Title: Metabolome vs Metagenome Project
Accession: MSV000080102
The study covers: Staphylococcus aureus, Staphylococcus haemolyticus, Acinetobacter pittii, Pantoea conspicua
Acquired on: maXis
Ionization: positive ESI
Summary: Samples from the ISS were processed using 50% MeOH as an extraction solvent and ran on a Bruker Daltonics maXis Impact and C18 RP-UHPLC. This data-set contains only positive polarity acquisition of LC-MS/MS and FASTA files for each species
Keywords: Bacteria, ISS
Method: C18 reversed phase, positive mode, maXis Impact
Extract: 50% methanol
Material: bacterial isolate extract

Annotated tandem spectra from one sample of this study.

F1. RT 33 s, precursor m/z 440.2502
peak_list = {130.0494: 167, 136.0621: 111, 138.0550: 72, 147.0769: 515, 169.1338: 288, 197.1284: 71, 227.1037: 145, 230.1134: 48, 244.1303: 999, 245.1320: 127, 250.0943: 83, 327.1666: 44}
C20H34N5O6+; most likely C20H33N5O6 as [M+H]+. No structure assigned. Confidence 0.95.
Possible structures for C20H33N5O6 [M+H]+ (probability): CC(C)C(NC(=O)C1CCCN1)C(=O)N1CCCC1C(=O)NC(CCC(N)=O)C(=O)O (in silico) (24%) | other (76%)
Peak assignments: 130.0494 C5H8NO3+ | 136.0621 C5H6N5+ | 138.0550 C7H8NO2+ | 147.0769 C5H11N2O3+ | 169.1338 C9H17N2O+ | 197.1284 C10H17N2O2+ | 227.1037 C10H15N2O4+ | 230.1134 C9H16N3O4+ | 327.1666 C14H23N4O5+

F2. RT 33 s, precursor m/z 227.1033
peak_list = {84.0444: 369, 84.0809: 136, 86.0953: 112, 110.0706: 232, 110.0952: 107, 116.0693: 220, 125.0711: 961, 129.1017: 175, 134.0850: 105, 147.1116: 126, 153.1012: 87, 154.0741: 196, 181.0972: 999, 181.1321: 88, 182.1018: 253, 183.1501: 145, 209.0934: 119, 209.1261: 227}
Ion formula C10H15N2O4+; adduct and structure open. Confidence 0.94.
Possible structures for C10H14N2O4 [M+H]+ (probability): Cyclo(Pro-Glu), O=C(O)CCC1NC(=O)C2CCCN2C1=O (20%) | Carbidopa, CC(Cc1ccc(O)c(O)c1)(NN)C(=O)O (3%) | other (77%)
Peak assignments: 84.0444 C4H6NO+ | 84.0809 C5H10N+ | 86.0953 C5H12N+ | 110.0952 C7H12N+ | 125.0711 C6H9N2O+ | 129.1017 C6H13N2O+ loss of C4H2O3 | 153.1012 C8H13N2O+ loss of C2H2O3 | 154.0741 C7H10N2O2+• | 181.0972 C9H13N2O2+ loss of CH2O2

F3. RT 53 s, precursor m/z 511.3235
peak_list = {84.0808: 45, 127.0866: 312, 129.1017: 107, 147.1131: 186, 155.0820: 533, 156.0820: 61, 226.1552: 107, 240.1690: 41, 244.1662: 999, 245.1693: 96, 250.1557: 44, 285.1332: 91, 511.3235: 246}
C24H43N6O6+; most likely C24H42N6O6 as [M+H]+. No structure assigned. Likely class: Polypeptides. Confidence 0.97.
Possible structures for C24H42N6O6 [M+H]+ (probability): CC(C)CC(NC(=O)C1CCCN1C(=O)CN)C(=O)N1CCCC1C(=O)NC(CCCCN)C(=O)O (in silico) (12%) | CCC(C)C(NC(=O)C1CCCN1C(=O)CN)C(=O)N1CCCC1C(=O)NC(CCCCN)C(=O)O (in silico) (5%) | other (83%)
Peak assignments: 84.0808 C5H10N+ | 127.0866 C6H11N2O+ | 129.1017 C6H13N2O+ | 147.1131 C6H15N2O2+ | 155.0820 C7H11N2O2+ | 226.1552 C11H20N3O2+ | 285.1332 C14H21O6+ | 511.3235 C24H43N6O6+ precursor

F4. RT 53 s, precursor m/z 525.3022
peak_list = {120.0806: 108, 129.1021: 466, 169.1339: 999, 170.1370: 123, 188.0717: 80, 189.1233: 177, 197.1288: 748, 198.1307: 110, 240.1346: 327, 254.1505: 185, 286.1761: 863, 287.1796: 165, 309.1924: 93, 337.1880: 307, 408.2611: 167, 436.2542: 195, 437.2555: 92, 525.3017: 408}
C24H41N6O7+; most likely C24H40N6O7 as [M+H]+. No structure assigned. Likely class: Polypeptides. Confidence 0.94.
Peak assignments: 120.0806 C8H10N+ | 129.1021 C6H13N2O+ | 169.1339 C9H17N2O+ | 189.1233 C8H17N2O3+ | 197.1288 C10H17N2O2+ | 240.1346 C11H18N3O3+ | 254.1505 C12H20N3O3+ | 286.1761 C13H24N3O4+ | 309.1924 C15H25N4O3+ | 408.2611 C20H34N5O4+ | 436.2542 C21H34N5O5+ loss of C3H7NO2 | 525.3017 C24H41N6O7+ precursor

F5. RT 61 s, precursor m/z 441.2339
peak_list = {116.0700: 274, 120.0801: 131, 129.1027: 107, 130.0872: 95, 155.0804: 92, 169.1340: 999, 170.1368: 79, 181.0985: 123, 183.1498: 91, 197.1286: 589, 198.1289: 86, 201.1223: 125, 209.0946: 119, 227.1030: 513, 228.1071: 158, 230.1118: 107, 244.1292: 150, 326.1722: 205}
C20H33N4O7+; most likely C20H32N4O7 as [M+H]+. No structure assigned. Confidence 0.95.
Possible structures for C20H32N4O7 [M+H]+ (probability): CC(C)C(NC(=O)C1CCCN1)C(=O)NC(CCC(=O)O)C(=O)N1CCCC1C(=O)O (in silico) (14%) | other (86%)
Peak assignments: 116.0700 C5H10NO2+ | 120.0801 C8H10N+ | 129.1027 C6H13N2O+ | 155.0804 C7H11N2O2+ | 169.1340 C9H17N2O+ | 183.1498 C10H19N2O+ | 197.1286 C10H17N2O2+ | 201.1223 C9H17N2O3+ | 227.1030 C10H15N2O4+ | 230.1118 C9H16N3O4+ | 244.1292 C10H18N3O4+

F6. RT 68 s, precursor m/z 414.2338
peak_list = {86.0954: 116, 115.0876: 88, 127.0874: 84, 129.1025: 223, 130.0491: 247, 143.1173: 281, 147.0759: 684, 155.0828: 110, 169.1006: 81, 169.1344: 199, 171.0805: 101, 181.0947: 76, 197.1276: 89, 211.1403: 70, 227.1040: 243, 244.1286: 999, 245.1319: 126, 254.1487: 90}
C18H32N5O6+; most likely C18H31N5O6 as [M+H]+. No structure assigned. Likely class: Polypeptides. Confidence 0.90.
Peak assignments: 86.0954 C5H12N+ | 129.1025 C6H13N2O+ | 130.0491 C5H8NO3+ | 143.1173 C7H15N2O+ | 147.0759 C5H11N2O3+ | 169.1006 C13H13+ | 171.0805 C12H11O+ | 197.1276 C10H17N2O2+ | 211.1403 C6H19N4O4+ | 227.1040 C13H13N3O+• | 244.1286 C10H18N3O4+ | 254.1487 C12H20N3O3+

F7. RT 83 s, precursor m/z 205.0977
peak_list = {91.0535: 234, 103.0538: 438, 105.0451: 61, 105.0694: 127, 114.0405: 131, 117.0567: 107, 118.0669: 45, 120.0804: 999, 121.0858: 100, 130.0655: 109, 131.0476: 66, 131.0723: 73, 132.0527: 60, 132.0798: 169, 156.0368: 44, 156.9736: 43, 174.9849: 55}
C11H13N2O2+; most likely C11H12N2O2 as [M+H]+. No structure assigned. Likely class: Carboxylic acids and derivatives. Confidence 0.90.
Possible structures for C11H12N2O2 [M+H]+ (probability): O=C1CNC(=O)C(Cc2ccccc2)N1 (32%) | 3-[(1S)-1-amino-2-phenylethyl]-4H-1,2-oxazol-5-one, NC(Cc1ccccc1)C1=NOC(=O)C1 (4%) | other (64%)
Peak assignments: 91.0535 C7H7+ | 103.0538 C8H7+ | 105.0451 C6H5N2+ | 105.0694 C8H9+ | 117.0567 C8H7N+• | 120.0804 C8H10N+ loss of C3H3NO2 | 130.0655 C9H8N+ loss of C2H5NO2 | 132.0798 C9H10N+ loss of C2H3NO2

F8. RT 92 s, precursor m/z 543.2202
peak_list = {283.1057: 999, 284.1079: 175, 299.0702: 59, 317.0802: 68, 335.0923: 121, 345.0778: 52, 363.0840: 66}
Ion formula C28H32N4NaO6+; adduct and structure open. Confidence 0.98.
Peak assignments: 299.0702 C20H11O3+ | 317.0802 C20H13O4+ | 335.0923 C20H15O5+ | 345.0778 C13H14N4NaO6+

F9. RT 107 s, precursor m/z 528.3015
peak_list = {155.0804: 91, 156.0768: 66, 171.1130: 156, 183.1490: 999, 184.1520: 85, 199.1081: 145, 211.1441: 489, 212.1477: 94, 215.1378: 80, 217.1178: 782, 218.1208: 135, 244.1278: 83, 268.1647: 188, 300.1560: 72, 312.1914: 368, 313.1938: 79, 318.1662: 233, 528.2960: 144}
C24H42N5O8+; most likely C24H41N5O8 as [M+H]+. No structure assigned. Confidence 0.96.
Possible structures for C24H41N5O8 [M+H]+ (probability): CC(C)CC(NC(=O)C1CCCN1)C(=O)NC(C(=O)N1CCCC1C(=O)NC(C(=O)O)C(C)O)C(C)O (in silico) (13%) | CCC(C)C(NC(=O)C1CCCN1)C(=O)NC(C(=O)N1CCCC1C(=O)NC(C(=O)O)C(C)O)C(C)O (in silico) (5%) | other (82%)
Peak assignments: 155.0804 C7H11N2O2+ | 156.0768 C6H10N3O2+ | 171.1130 C8H15N2O2+ | 183.1490 C10H19N2O+ | 199.1081 C9H15N2O3+ | 211.1441 C11H19N2O2+ | 215.1378 C10H19N2O3+ | 217.1178 C9H17N2O4+ | 244.1278 C10H18N3O4+ | 268.1647 C13H22N3O3+ | 300.1560 C13H22N3O5+ | 312.1914 C15H26N3O4+ | 318.1662 C13H24N3O6+ | 528.2960 C24H42N5O8+ precursor

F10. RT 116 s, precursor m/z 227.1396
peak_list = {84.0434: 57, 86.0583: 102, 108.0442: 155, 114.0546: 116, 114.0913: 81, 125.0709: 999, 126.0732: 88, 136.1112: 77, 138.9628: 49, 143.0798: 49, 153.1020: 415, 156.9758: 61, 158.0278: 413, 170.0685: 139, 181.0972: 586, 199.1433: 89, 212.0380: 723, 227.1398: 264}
C11H19N2O3+; most likely C11H18N2O3 as [M+H]+. No structure assigned. Confidence 0.97.
Peak assignments: 84.0434 C4H6NO+ | 108.0442 C6H6NO+ | 114.0546 C5H8NO2+ | 114.0913 C6H12NO+ | 125.0709 C6H9N2O+ | 136.1112 C9H14N+ loss of C2H5NO3 | 153.1020 C8H13N2O+ loss of C3H6O2 | 170.0685 C7H10N2O3+• | 181.0972 C9H13N2O2+ loss of C2H6O | 199.1433 C10H19N2O2+ loss of CO | 227.1398 C11H19N2O3+ precursor

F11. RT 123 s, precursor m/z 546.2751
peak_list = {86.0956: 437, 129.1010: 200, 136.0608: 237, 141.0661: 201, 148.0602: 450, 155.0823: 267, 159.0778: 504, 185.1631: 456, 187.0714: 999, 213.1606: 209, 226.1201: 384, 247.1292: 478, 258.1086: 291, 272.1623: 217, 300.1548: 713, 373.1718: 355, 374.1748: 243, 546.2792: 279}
C23H40N5O10+; most likely C23H39N5O10 as [M+H]+. No structure assigned. Confidence 0.92.
Peak assignments: 86.0956 C5H12N+ | 141.0661 C6H9N2O2+ | 148.0602 C5H10NO4+ | 159.0778 C9H9N3+• | 187.0714 C7H11N2O4+ | 213.1606 C11H21N2O2+ | 247.1292 C10H19N2O5+ | 258.1086 C10H16N3O5+ | 300.1548 C13H22N3O5+ | 373.1718 C15H25N4O7+ | 374.1748 C12H28N3O10+ | 546.2792 C23H40N5O10+ precursor

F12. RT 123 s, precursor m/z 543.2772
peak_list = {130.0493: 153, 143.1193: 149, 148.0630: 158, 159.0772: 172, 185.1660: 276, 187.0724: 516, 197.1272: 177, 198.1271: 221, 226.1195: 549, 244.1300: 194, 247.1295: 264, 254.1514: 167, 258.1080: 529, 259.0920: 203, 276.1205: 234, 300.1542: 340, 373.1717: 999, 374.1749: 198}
C23H39N6O9+; most likely C23H38N6O9 as [M+H]+. No structure assigned. Confidence 0.91.
Peak assignments: 130.0493 C5H8NO3+ | 148.0630 C8H8N2O+• | 187.0724 C8H7N6+ | 197.1272 C10H17N2O2+ | 198.1271 C14H16N+ | 258.1080 C10H16N3O5+ | 300.1542 C13H22N3O5+ | 373.1717 C15H25N4O7+

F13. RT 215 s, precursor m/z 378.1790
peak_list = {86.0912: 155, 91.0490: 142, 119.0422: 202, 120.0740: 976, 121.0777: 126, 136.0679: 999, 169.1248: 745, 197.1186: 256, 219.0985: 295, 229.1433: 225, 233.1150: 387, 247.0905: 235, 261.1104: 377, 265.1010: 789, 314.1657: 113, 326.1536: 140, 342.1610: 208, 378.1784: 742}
Formula C20H22F3N3O ([M+H]+), rings plus double bonds: 10. No structure assigned.
Peak assignments: 119.0422 C4H5F2N2+ | 136.0679 C4H8F2N3+ | 197.1186 C14H15N+• | 233.1150 C12H16F3O+ | 247.0905 C13H11F2N3+• | 265.1010 C13H13F2N3O+• | 314.1657 C18H21FN3O+ loss of C2H2F2 | 378.1784 C20H23F3N3O+ precursor

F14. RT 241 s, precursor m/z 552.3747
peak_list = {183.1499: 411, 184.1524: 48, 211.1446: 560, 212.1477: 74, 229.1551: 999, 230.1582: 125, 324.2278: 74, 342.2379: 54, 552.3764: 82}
C28H50N5O6+; most likely C28H49N5O6 as [M+H]+. No structure assigned. Likely class: Carboxylic acids and derivatives. Confidence 0.98.
Possible structures for C28H49N5O6 [M+H]+ (probability): CC(C)CC(N)C(=O)N1CCCC1C(=O)NC(CC(C)C)C(=O)N1CCCC1C(=O)NC(CC(C)C)C(=O)O (33%) | CCC(C)C(N)C(=O)N1CCCC1C(=O)NC(C(=O)N1CCCC1C(=O)NC(C(=O)O)C(C)CC)C(C)CC (in silico) (10%) | other (57%)
Peak assignments: 183.1499 C10H19N2O+ | 211.1446 C11H19N2O2+ | 229.1551 C11H21N2O3+ | 324.2278 C17H30N3O3+ | 342.2379 C17H32N3O4+ | 552.3764 C28H50N5O6+ precursor

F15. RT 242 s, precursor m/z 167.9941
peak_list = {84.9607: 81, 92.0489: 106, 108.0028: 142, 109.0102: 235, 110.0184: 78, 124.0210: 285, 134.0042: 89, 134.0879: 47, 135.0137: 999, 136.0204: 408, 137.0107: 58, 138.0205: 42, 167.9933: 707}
Tentative: 2-Mercaptobenzothiazole (C7H5NS2, [M+H]+), Sc1nc2ccccc2s1, or a close isomer. (Organoheterocyclic compounds > Benzothiazoles).
Peak assignments: 92.0489 C6H6N+ loss of CS2 | 109.0102 C6H5S+ loss of CHNS | 124.0210 C6H6NS+ loss of CS | 135.0137 C7H5NS+• | 136.0204 C7H6NS+ loss of S | 167.9933 C7H6NS2+ precursor

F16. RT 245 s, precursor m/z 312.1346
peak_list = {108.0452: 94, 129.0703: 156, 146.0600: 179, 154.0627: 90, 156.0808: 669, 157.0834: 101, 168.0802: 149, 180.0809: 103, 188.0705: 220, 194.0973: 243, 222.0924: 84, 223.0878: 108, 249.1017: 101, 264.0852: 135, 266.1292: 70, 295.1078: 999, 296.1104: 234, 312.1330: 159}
Ion formula C17H18N3O3+; adduct and structure open. Confidence 0.99.
Peak assignments: 129.0703 C10H9+ | 146.0600 C9H8NO+ | 156.0808 C11H10N+ | 168.0802 C12H10N+ | 180.0809 C13H10N+ | 188.0705 C11H10NO2+ | 194.0973 C14H12N+ | 222.0924 C15H12NO+ loss of C2H6N2O2 | 249.1017 C16H13N2O+ loss of CH5NO2 | 266.1292 C16H16N3O+ loss of CH2O2 | 295.1078 C17H15N2O3+ loss of NH3 | 312.1330 C17H18N3O3+ precursor

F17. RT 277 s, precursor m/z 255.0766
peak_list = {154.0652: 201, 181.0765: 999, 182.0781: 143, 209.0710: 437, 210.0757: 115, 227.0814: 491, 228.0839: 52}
C14H11N2O3+; most likely C14H10N2O3 as [M+H]+. No structure assigned. Confidence 0.96.
Possible structures for C14H10N2O3 [M+H]+ (probability): 9H-Pyrido(3,4-b)indole-3-carboxylic acid, 1-acetyl-, CC(=O)c1nc(C(=O)O)cc2c1[nH]c1ccccc12 (15%) | O=C(O)c1cc2c([nH]c3ccccc32)c(C=CO)n1 (in silico) (10%) | other (75%)
Peak assignments: 154.0652 C11H8N+ | 181.0765 C12H9N2+ loss of C2H2O3 | 209.0710 C13H9N2O+ loss of CH2O2 | 227.0814 C13H11N2O2+ loss of CO

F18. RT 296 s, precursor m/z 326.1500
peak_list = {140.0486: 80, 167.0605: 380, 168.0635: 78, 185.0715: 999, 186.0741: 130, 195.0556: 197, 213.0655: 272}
C18H20N3O3+; most likely C18H19N3O3 as [M+H]+. No structure assigned. Confidence 0.96.
Possible structures for C18H19N3O3 [M+H]+ (probability): CC(C)CC(NC(=O)c1cc2c(cn1)[nH]c1ccccc12)C(=O)O (51%) | CCC(C)C(NC(=O)c1cc2c(cn1)[nH]c1ccccc12)C(=O)O (7%) | other (42%)
Peak assignments: 140.0486 C10H6N+ | 167.0605 C11H7N2+ | 185.0715 C11H9N2O+ | 195.0556 C12H7N2O+ | 213.0655 C12H9N2O2+

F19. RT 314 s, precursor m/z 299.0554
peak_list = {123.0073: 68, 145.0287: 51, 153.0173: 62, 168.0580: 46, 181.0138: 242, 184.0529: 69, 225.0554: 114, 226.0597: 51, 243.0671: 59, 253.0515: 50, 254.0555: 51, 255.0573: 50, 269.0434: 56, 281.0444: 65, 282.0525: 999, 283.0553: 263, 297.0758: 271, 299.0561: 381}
C16H11O6+; most likely C16H10O6 as [M+H]+. No structure assigned. Confidence 0.97.
Possible structures for C16H10O6 [M+H]+ (probability): Irisone B, O=c1c(-c2ccccc2O)coc2cc3c(c(O)c12)OCO3 (36%) | other (64%)
Peak assignments: 145.0287 C9H5O2+ | 153.0173 C7H5O4+ | 181.0138 C8H5O5+ | 225.0554 C14H9O3+ loss of C2H2O3 | 269.0434 C15H9O5+ loss of CH2O | 281.0444 C16H9O5+ loss of H2O | 282.0525 C16H10O5+• | 299.0561 C16H11O6+ precursor

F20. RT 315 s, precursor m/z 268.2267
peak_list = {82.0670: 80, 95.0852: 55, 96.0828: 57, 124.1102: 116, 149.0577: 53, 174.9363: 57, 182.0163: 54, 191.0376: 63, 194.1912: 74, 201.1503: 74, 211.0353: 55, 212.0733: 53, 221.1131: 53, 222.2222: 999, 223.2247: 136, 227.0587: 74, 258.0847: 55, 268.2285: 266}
Ion formula C16H30NO2+; adduct and structure open. Likely class: Carboxylic acids and derivatives. Confidence 0.99.
Peak assignments: 95.0852 C7H11+ | 222.2222 C15H28N+ loss of CH2O2 | 268.2285 C16H30NO2+ precursor

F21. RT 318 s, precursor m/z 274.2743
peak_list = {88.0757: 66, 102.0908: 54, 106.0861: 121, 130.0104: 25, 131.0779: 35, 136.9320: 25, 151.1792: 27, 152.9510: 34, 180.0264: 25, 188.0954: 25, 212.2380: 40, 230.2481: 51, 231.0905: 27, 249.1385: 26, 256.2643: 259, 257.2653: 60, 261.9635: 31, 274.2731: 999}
Ion formula C16H36NO2+; adduct and structure open. Confidence 0.99.
Possible structures (probability): Palmitic acid, CCCCCCCCCCCCCCCC(=O)O as [M+NH4]+ (30%) | Lauryldiethanolamine, CCCCCCCCCCCCN(CCO)CCO as [M+H]+ (16%) | Methyl pentadecanoate, CCCCCCCCCCCCCCC(=O)OC as [M+NH4]+ (4%) | other (50%)
Peak assignments: 88.0757 C4H10NO+ | 102.0908 C5H12NO+ | 106.0861 C4H12NO2+ | 212.2380 C14H30N+ loss of C2H6O2 | 230.2481 C14H32NO+ loss of C2H4O | 256.2643 C16H34NO+ loss of H2O | 274.2731 C16H36NO2+ precursor

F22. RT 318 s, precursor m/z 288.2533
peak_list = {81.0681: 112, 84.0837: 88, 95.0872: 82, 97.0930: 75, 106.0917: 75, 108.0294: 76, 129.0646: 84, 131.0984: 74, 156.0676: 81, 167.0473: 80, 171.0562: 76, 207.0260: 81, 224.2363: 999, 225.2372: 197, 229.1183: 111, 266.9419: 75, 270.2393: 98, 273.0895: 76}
Ion formula C16H34NO3+; adduct and structure open. Confidence 0.98.
Peak assignments: 224.2363 C15H30N+ loss of CH2O2 + H2O

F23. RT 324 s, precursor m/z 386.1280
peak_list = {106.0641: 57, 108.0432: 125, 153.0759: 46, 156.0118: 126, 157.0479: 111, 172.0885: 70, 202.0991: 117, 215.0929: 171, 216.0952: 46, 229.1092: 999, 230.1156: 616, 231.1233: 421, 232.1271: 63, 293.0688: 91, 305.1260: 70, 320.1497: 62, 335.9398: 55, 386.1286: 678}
C18H20N5O3S+; most likely C18H19N5O3S as [M+H]+. No structure assigned. Confidence 0.95.
Possible structures for C18H19N5O3S [M+H]+ (probability): Nc1ccc(S(=O)(=O)Nc2nc3ccccc3nc2N2CCOCC2)cc1 (11%) | other (89%)
Peak assignments: 106.0641 C7H8N+ | 153.0759 C6H9N4O+ | 156.0118 C6H6NO2S+ | 157.0479 C5H7N3O3+• | 202.0991 C13H14O2+• | 215.0929 C11H11N4O+ | 230.1156 C12H14N4O+• | 231.1233 C12H15N4O+ | 293.0688 C12H13N4O3S+ loss of C6H7N | 320.1497 C18H18N5O+ loss of H2O2S | 386.1286 C18H20N5O3S+ precursor

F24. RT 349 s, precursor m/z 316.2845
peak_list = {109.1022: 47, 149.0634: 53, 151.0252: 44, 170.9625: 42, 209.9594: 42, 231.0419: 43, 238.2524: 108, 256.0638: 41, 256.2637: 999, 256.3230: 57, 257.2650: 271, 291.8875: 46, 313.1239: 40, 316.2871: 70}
Ion formula C18H38NO3+; adduct and structure open. Confidence 0.99.
Peak assignments: 238.2524 C16H32N+ loss of C2H6O3 | 256.2637 C16H34NO+ loss of C2H4O2 | 316.2871 C18H38NO3+ precursor

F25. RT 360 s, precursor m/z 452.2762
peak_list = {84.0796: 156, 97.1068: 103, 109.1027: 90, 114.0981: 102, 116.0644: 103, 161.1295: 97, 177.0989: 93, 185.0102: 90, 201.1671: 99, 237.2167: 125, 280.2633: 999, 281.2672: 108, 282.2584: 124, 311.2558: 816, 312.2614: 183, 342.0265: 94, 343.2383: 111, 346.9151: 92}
Lipid: LPE 16:1 (C21H42NO7P, [M+H]+).
Peak assignments: 280.2633 C18H34NO+ | 311.2558 C19H35O3+ | 343.2383 C19H36O3P+

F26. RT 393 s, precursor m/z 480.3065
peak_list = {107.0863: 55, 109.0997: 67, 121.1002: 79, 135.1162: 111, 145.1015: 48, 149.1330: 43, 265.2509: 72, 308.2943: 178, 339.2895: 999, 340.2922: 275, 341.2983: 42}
LPE 18:1, C23H46NO7P, [M+H]+; lysophosphatidylethanolamine by its class-specific fragments. The chain is known only by its carbons and double bonds.
Peak assignments: 107.0863 C8H11+ | 121.1002 C9H13+ | 135.1162 C10H15+ | 145.1015 C11H13+ | 149.1330 C11H17+ | 265.2509 C18H33O+ | 308.2943 C20H38NO+ | 339.2895 C21H39O3+

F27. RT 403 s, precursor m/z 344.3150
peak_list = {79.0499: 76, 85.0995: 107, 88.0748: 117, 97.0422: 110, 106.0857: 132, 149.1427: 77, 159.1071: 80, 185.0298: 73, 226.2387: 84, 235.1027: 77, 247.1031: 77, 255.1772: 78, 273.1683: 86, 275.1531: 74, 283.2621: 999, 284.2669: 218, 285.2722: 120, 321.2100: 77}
Ion formula C20H42NO3+; adduct and structure open. Likely class: Fatty Acyls. Confidence 0.94.
Possible structures for C20H41NO3 [M+H]+ (probability): N,N-bis(2-hydroxyethyl)hexadecanamide, CCCCCCCCCCCCCCCC(=O)N(CCO)CCO (29%) | 2-(2-aminoethoxy)ethyl hexadecanoate, CCCCCCCCCCCCCCCC(=O)OCCOCCN (9%) | other (62%)
Peak assignments: 88.0748 C4H10NO+ | 106.0857 C4H12NO2+ | 283.2621 C18H35O2+ loss of C2H7NO

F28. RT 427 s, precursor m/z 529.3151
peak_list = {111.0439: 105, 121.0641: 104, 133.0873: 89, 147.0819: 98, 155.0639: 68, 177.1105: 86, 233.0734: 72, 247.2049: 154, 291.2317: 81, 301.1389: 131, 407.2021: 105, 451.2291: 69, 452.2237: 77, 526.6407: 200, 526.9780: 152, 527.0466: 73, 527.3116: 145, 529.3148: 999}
Unassigned.

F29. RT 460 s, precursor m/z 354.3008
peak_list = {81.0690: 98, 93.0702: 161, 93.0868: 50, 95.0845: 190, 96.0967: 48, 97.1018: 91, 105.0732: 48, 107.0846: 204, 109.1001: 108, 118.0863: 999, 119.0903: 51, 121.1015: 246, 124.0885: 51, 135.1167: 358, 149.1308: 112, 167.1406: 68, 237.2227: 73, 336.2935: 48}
C21H40NO3+; most likely C21H39NO3 as [M+H]+. No structure assigned. Confidence 0.89.
Peak assignments: 81.0690 C6H9+ | 93.0702 C7H9+ | 95.0845 C7H11+ | 97.1018 C7H13+ | 107.0846 C8H11+ | 109.1001 C8H13+ | 118.0863 C5H12NO2+ | 121.1015 C9H13+ | 135.1167 C10H15+

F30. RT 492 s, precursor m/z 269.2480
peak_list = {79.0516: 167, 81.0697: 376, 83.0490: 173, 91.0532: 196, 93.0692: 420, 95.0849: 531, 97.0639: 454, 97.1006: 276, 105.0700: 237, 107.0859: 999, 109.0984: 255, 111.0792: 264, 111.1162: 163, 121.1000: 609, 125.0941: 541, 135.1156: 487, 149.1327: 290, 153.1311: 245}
Ion formula C17H33O2+; adduct and structure open. Confidence 1.00.
Peak assignments: 81.0697 C6H9+ | 83.0490 C5H7O+ | 91.0532 C7H7+ | 93.0692 C7H9+ | 95.0849 C7H11+ | 97.0639 C6H9O+ | 97.1006 C7H13+ | 105.0700 C8H9+ | 107.0859 C8H11+ | 111.1162 C8H15+ | 121.1000 C9H13+ | 135.1156 C10H15+

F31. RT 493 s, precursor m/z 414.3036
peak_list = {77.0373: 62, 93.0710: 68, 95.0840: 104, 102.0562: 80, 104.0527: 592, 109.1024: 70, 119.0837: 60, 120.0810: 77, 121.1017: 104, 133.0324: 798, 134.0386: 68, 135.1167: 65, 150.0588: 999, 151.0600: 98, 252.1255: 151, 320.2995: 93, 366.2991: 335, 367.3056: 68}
C23H43NO3S, seen as [M+H]+: FA 18:1 amide of methionine. The chain is known only by its carbons and double bonds. (N-acyl amide).
Peak assignments: 104.0527 C4H10NS+ | 120.0810 C8H10N+ | 121.1017 C9H13+ | 133.0324 C5H9O2S+ | 135.1167 C10H15+ | 150.0588 C5H12NO2S+ | 366.2991 C22H40NO3+ loss of CH4S
